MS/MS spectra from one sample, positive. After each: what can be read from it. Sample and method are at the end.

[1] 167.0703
strong (>30%): 109.065 [C7H9O+] 111.044 [C6H7O2+] 123.081 [C8H11O+] 125.060 [C7H9O2+] 141.055 [C7H9O3+] 167.070 [C9H11O3+ precursor]
medium (5-30%): 79.055 [C6H7+] 81.070 [C6H9+] 84.960 93.034 [C6H5O+] 93.070 [C7H9+] 95.086 [C7H11+] 97.065 [C6H9O+] 99.044 [C5H7O2+] 105.070 [C8H9+] 107.086 109.029 [C6H5O2+] 120.081 121.065 [C8H9O+] 121.101 123.044 [C7H7O2+] 126.031 [C6H6O3+•] 127.075 141.091 149.096 149.107 151.039 [C8H7O3+] 151.075
Precursor ion composition C9H11O3+; no structure assigned. Eluted at 110 s.

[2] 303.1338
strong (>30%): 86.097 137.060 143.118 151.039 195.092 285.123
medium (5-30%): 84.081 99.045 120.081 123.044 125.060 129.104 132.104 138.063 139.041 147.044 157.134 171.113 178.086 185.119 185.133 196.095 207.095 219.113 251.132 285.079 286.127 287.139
Unknown. Eluted at 110 s.

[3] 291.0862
strong (>30%): 123.044 [C7H7O2+] 139.039 [C7H7O3+]
medium (5-30%): 86.097 111.044 140.042 147.044 [C9H7O2+] 161.060 [C10H9O2+] 165.055 [C9H9O3+] 193.138 202.107 207.065 [C11H11O4+] 291.085 [C15H15O6+ precursor]
weak (<5%): 84.081 95.050 [C6H7O+] 102.092 119.050 [C8H7O+] 123.117 124.047 151.039 [C8H7O3+] 163.039 [C9H7O3+] 166.058 169.049 [C8H9O4+] 179.070 [C10H11O3+] 201.112
Level 2: epicatechin | C15H14O6 | [M+H]+ | c12cc(O)cc(O)c1CC(O)C(c1ccc(O)c(O)c1)O2 Alternative with the same formula: 3`,4,4`,5,7-Pentahydroxyflavan (Oc1cc(O)c2c(c1)OC(c1ccc(O)c(O)c1)CC2O). Belongs to Phenylpropanoids and polyketides > Flavonoids. Eluted at 111 s.

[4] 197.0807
strong (>30%): 95.050 [C6H7O+] 151.039 [C8H7O3+] 179.070 [C10H11O3+] 181.086 182.057 [C9H10O4+•]
medium (5-30%): 83.050 [C5H7O+] 93.070 [C7H9+] 97.065 [C6H9O+] 99.044 [C5H7O2+] 107.086 [C8H11+] 109.065 [C7H9O+] 109.102 [C8H13+] 111.081 [C7H11O+] 121.065 [C8H9O+] 125.060 [C7H9O2+] 135.080 [C9H11O+] 137.060 [C8H9O2+] 137.096 139.075 [C8H11O2+] 151.075 [C9H11O2+] 152.042 153.091 [C9H13O2+] 163.075 179.106 197.081 [C10H13O4+ precursor]
weak (<5%): 133.101 180.074 183.061
Composition C10H13O4+; not identified further. Eluted at 112 s.

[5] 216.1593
strong (>30%): 86.061 [C4H8NO+] 198.149 [C11H20NO2+] 216.159 [C11H22NO3+ precursor]
medium (5-30%): 87.045 [C4H7O2+] 95.086 [C7H11+] 98.060 [C5H8NO+] 99.044 [C5H7O2+] 111.081 [C7H11O+] 130.123 [C7H16NO+] 139.075 [C8H11O2+] 143.070 [C7H11O3+] 156.138 [C9H18NO+] 181.086 183.102 199.096 199.152
weak (<5%): 95.050 [C6H7O+] 97.065 100.076 135.080 153.091 155.107 163.075 165.091 172.097 182.089
Likely formula C11H21NO3 ([M+H]+, ion C11H22NO3+). Eluted at 112 s.

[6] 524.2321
strong (>30%): 195.102 [C11H15O3+]
medium (5-30%): 85.029 [C4H5O2+] 86.097 107.049 [C7H7O+] 163.075 [C10H11O2+] 167.070 [C9H11O3+] 185.081 [C9H13O4+] 196.105
weak (<5%): 97.029 115.039 120.081 127.039 129.102 133.050 135.081 211.076 [C14H11O2+]
Likely formula C22H34O13 ([M+NH4]+, ion C22H38NO13+). Eluted at 113 s.

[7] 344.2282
strong (>30%): 89.060 [C4H9O2+ (*CCOCCO)] 133.086 [C6H13O3+ (*CCOCCOCCO)] 327.201 [C14H31O8+]
medium (5-30%): 86.097 90.064 134.089 177.112 [C8H17O4+ (*CCOCCOCCOCCO)] 328.205
weak (<5%): 85.029 87.045 107.050 [C7H7O+] 121.065 149.060 187.108 221.138 239.149 283.175
heptaethylene glycol, OCCOCCOCCOCCOCCOCCOCCO; C14H30O8, [M+NH4]+. No standard was run. Class: Organooxygen compounds. Eluted at 114 s.
Structure candidates for C14H30O8 [M+NH4]+, most likely first: heptaethylene glycol, OCCOCCOCCOCCOCCOCCOCCO: 0.96 | something else: 0.04

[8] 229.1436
strong (>30%): 95.050 [C6H7O+] 99.044 [C5H7O2+] 169.122 [C10H17O2+]
medium (5-30%): 86.097 93.070 [C7H9+] 95.086 [C7H11+] 100.048 105.070 [C8H9+] 109.065 [C7H9O+] 133.101 [C10H13+] 135.081 [C9H11O+] 151.112 [C10H15O+] 153.091 [C9H13O2+] 158.096 172.006 175.112 [C12H15O+] 181.097 193.122 [C12H17O2+] 211.133 [C12H19O3+]
weak (<5%): 96.053 107.086 [C8H11+] 110.068 111.081 [C7H11O+] 123.081 129.102 136.084 170.126 183.022
Likely formula C12H20O4 ([M+H]+, ion C12H21O4+). Eluted at 115 s.

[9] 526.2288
strong (>30%): 211.075 [C14H11O2+] 311.127
medium (5-30%): 86.097 212.079 225.091 [C15H13O2+] 251.106 [C17H15O2+] 253.086 [C16H13O3+] 254.089 257.096 [C19H13O+] 269.117 [C17H17O3+] 275.106 [C19H15O2+] 276.110 293.117 294.120 312.131 347.149 [C19H23O6+]
weak (<5%): 85.029 129.102 199.075 233.095 235.075 247.112 249.091 [C17H13O2+] 252.109 265.122 [C18H17O2+] 267.099 270.120 348.153
Likely formula C25H32O11 ([M+NH4]+, ion C25H36NO11+). Class: Diarylheptanoids. Eluted at 118 s.

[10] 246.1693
strong (>30%): 86.097 99.044 [C5H7O2+] 211.133 [C12H19O3+]
medium (5-30%): 87.100 95.050 [C6H7O+] 106.087 109.065 [C7H9O+] 124.089 132.102 135.080 [C9H11O+] 151.112 [C10H15O+] 153.091 [C9H13O2+] 169.122 [C10H17O2+] 193.122 [C12H17O2+] 212.136
weak (<5%): 84.081 93.071 95.086 [C7H11+] 111.081 120.081 129.102 133.103 146.081 154.096 167.109 175.114 229.147 246.172 [C12H24NO4+ precursor]
Composition C12H24NO4+; not identified further. Eluted at 118 s.

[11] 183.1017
strong (>30%): 93.070 [C7H9+] 95.050 [C6H7O+] 95.086 [C7H11+] 97.065 [C6H9O+] 99.044 [C5H7O2+] 119.086 [C9H11+] 123.044 [C7H7O2+] 123.081 [C8H11O+] 125.060 [C7H9O2+] 137.096 [C9H13O+] 153.055 [C8H9O3+] 165.091 [C10H13O2+] 183.103 [C10H15O3+ precursor]
medium (5-30%): 81.070 [C6H9+] 83.050 [C5H7O+] 105.070 [C8H9+] 107.086 [C8H11+] 109.065 [C7H9O+] 109.101 [C8H13+] 113.964 121.101 [C9H13+] 127.075 [C7H11O2+] 137.060 [C8H9O2+] 138.093 147.080 [C10H11O+] 154.062 [C8H10O3+•] 155.070 [C8H11O3+] 155.106 [C9H15O2+]
Composition C10H15O3+; not identified further. Eluted at 121 s.

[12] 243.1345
strong (>30%): 84.045 [C4H6NO+] 86.097 [C5H12N+] 132.102 [C6H14NO2+] 197.128 [C10H17N2O2+]
medium (5-30%): 87.100 129.066 [C5H9N2O2+] 133.105 141.066 149.096 198.132 207.138 243.134 [C11H19N2O4+ precursor]
weak (<5%): 81.070 85.048 95.050 99.044 101.060 107.086 109.065 121.101 123.081 125.096 153.091 167.107 225.123 [C11H17N2O3+]
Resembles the [M+H]+ spectrum of Pyroglutamylvaline (CC(C)C(NC(=O)C1CCC(=O)N1)C(=O)O, m/z 229.1183); the precursor differs by +CH2. So [M+H]+ of C11H18N2O4. The formula is firmer than the structure. Eluted at 122 s.

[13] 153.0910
strong (>30%): 79.055 [C6H7+] 93.070 [C7H9+] 95.050 [C6H7O+] 107.086 [C8H11+] 111.044 [C6H7O2+] 111.081 [C7H11O+] 125.060 [C7H9O2+] 125.098 135.080 [C9H11O+] 153.091 [C9H13O2+ precursor]
medium (5-30%): 81.034 [C5H5O+] 81.070 [C6H9+] 85.029 [C4H5O2+] 91.055 [C7H7+] 93.034 [C6H5O+] 95.086 [C7H11+] 97.065 [C6H9O+] 99.044 [C5H7O2+] 108.082 109.065 [C7H9O+] 109.101 [C8H13+] 113.964 117.070 [C9H9+] 126.091 131.974 136.077 137.060 [C8H9O2+] 137.096
Composition C9H13O2+; not identified further. Eluted at 123 s.

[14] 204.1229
strong (>30%): 123.081 [C8H11O+] 141.091 [C8H13O2+] 169.086 [C9H13O3+] 187.096 [C9H15O4+]
medium (5-30%): 79.055 [C6H7+] 81.034 [C5H5O+] 81.070 [C6H9+] 86.097 95.086 [C7H11+] 105.070 [C8H9+] 124.084 151.075 [C9H11O2+] 158.117 [C8H16NO2+] 188.100
weak (<5%): 84.081 101.024 136.062 142.094 145.101 147.080 149.024 152.079 159.102 159.118 160.075 163.112 170.089 188.071
Composition C9H18NO4+; not identified further. Eluted at 125 s.

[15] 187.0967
strong (>30%): 95.086 [C7H11+] 123.081 [C8H11O+]
medium (5-30%): 79.055 [C6H7+] 81.070 [C6H9+] 93.070 [C7H9+] 105.070 [C8H9+] 107.086 [C8H11+] 111.081 [C7H11O+] 124.084 125.096 [C8H13O+] 135.081 141.091 [C8H13O2+] 151.075 [C9H11O2+] 153.091 169.086 [C9H13O3+] 187.096 [C9H15O4+ precursor]
weak (<5%): 83.086 88.022 96.089 101.024 109.065 152.079 171.101
Composition C9H15O4+; not identified further. Eluted at 126 s.

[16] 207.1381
strong (>30%): 149.096 [C10H13O+] 207.138 [C13H19O2+ precursor]
medium (5-30%): 81.070 [C6H9+] 93.070 [C7H9+] 95.086 [C7H11+] 99.044 [C5H7O2+] 105.070 [C8H9+] 107.086 [C8H11+] 109.065 [C7H9O+] 109.101 [C8H13+] 119.086 [C9H11+] 120.081 121.065 [C8H9O+] 121.101 [C9H13+] 123.081 [C8H11O+] 131.086 [C10H11+] 133.101 [C10H13+] 135.080 [C9H11O+] 137.096 [C9H13O+] 147.117 [C11H15+] 149.060 [C9H9O2+] 150.099 151.112 [C10H15O+] 161.132 [C12H17+] 165.127 [C11H17O+] 173.132 177.054 189.127 [C13H17O+]
Composition C13H19O2+; not identified further. Eluted at 127 s.

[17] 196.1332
strong (>30%): 105.034 [C7H5O+] 122.060 [C7H8NO+] 178.122 [C11H16NO+] 196.133 [C11H18NO2+ precursor]
medium (5-30%): 81.070 [C6H9+] 95.050 [C6H7O+] 95.086 [C7H11+] 107.086 [C8H11+] 109.065 [C7H9O+] 109.101 [C8H13+] 119.086 [C9H11+] 123.065 123.081 [C8H11O+] 125.060 [C7H9O2+] 133.101 [C10H13+] 136.075 [C8H10NO+] 137.060 [C8H9O2+] 137.084 [C8H11NO+•] 137.098 151.039 151.112 [C10H15O+] 153.091 [C9H13O2+] 161.096 [C11H13O+] 165.054 179.070 179.094 179.109 179.128
Composition C11H18NO2+; not identified further. Eluted at 129 s.

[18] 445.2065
strong (>30%): 265.143 [C15H21O4+]
medium (5-30%): 95.049 [C6H7O+] 111.044 [C6H7O2+] 145.101 [C11H13+] 147.080 [C10H11O+] 159.080 [C11H11O+] 159.117 [C12H15+] 175.075 [C11H11O2+] 187.111 [C13H15O+] 193.086 [C11H13O3+] 199.111 [C14H15O+] 211.111 [C15H15O+] 217.122 [C14H17O2+] 229.122 [C15H17O2+] 247.132 [C15H19O3+] 266.146
weak (<5%): 85.029 [C4H5O2+] 105.070 [C8H9+] 119.086 [C9H11+] 123.080 [C8H11O+] 131.085 [C10H11+] 155.106 167.106 173.132 [C13H17+] 189.091 [C12H13O2+] 194.089 201.127 [C14H17O+] 248.136
C21H32O10, [M+H]+, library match (level 2). SMILES CC(C=CC1(O)C2(C)COC1(C)CC(OC1OC(CO)C(O)C(O)C1O)C2)=CC(=O)O A positional isomer or stereoisomer could give the same spectrum. (Lipids and lipid-like molecules / Prenol lipids). Eluted at 129 s.

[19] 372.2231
strong (>30%): 89.060 [C4H9O2+] 133.086 [C6H13O3+] 327.201 [C14H31O8+]
medium (5-30%): 86.097 90.063 105.034 [C7H5O+] 134.089 177.112 [C8H17O4+] 328.205 355.196 [C15H31O9+]
weak (<5%): 84.045 84.081 87.045 95.016 117.055 129.102 132.102 143.094 145.068 179.070 197.129 205.107 215.139 221.138 239.149 [C10H23O6+] 242.150 283.175 [C12H27O7+] 356.201
Composition C15H34NO9+; not identified further. Class: Carboxylic acids and derivatives. Eluted at 131 s.

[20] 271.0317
strong (>30%): 108.045 [C6H6NO+] 156.011 [C6H6NO2S+ (*S(=O)(=O)c1ccc(N)cc1)]
medium (5-30%): 92.050 [C6H6N+ (*c1ccc(N)cc1)] 157.015 271.032 [C9H11N4O2S2+ precursor]
weak (<5%): 110.060 116.028 [C3H6N3S+] 158.007 165.070 183.080 211.076 244.097
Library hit: sulfamethizole; C9H10N4O2S2; [M+H]+; Cc1nnc(NS(=O)(=O)c2ccc(N)cc2)s1. Compound class: Benzene and substituted derivatives. Eluted at 132 s.

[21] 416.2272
strong (>30%): 123.117 [C9H15+] 202.107 [C9H16NO4+] 216.123 [C10H18NO4+] 416.228 [C20H34NO8+ precursor]
medium (5-30%): 81.070 [C6H9+] 84.081 [C5H10N+] 86.097 [C5H12N+] 99.044 [C5H7O2+] 102.092 [C5H12NO+] 115.039 [C5H7O3+] 124.120 145.049 [C6H9O4+] 159.065 [C7H11O4+] 203.111 217.126
weak (<5%): 89.060 95.086 101.024 116.071 160.069 162.076 176.092 [C7H14NO4+] 201.124 228.123 242.138 [C12H20NO4+]
Likely formula C20H33NO8 ([M+H]+, ion C20H34NO8+). Eluted at 133 s.

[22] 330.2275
strong (>30%): 102.092 [C5H12NO+] 330.227 [C17H32NO5+ precursor]
medium (5-30%): 86.097 [C5H12N+] 103.095 123.117 [C9H15+] 200.103
weak (<5%): 81.070 [C6H9+] 84.081 [C5H10N+] 85.040 116.071 124.120 128.107 129.055 [C6H9O3+] 173.128 184.169
Likely formula C17H31NO5 ([M+H]+, ion C17H32NO5+). Class: Fatty Acyls. Eluted at 133 s.
Structure candidates for C17H31NO5 [M+H]+, most likely first: CCOC(=O)CCC(=O)OC1CC(C)(C)N(CCO)C(C)(C)C1 (in silico): 0.20 | CCOC(=O)CCC(=O)OC(C)N1C(C)(C)CC(O)CC1(C)C: 0.03 | something else: 0.77

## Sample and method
Listed for the study as a whole: Homo sapiens, environmental samples
MS platform: Orbitrap (Q-Exactive)
Study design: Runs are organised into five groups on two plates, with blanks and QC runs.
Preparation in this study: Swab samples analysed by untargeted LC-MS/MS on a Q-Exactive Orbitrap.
This injection: material: swab
MassIVE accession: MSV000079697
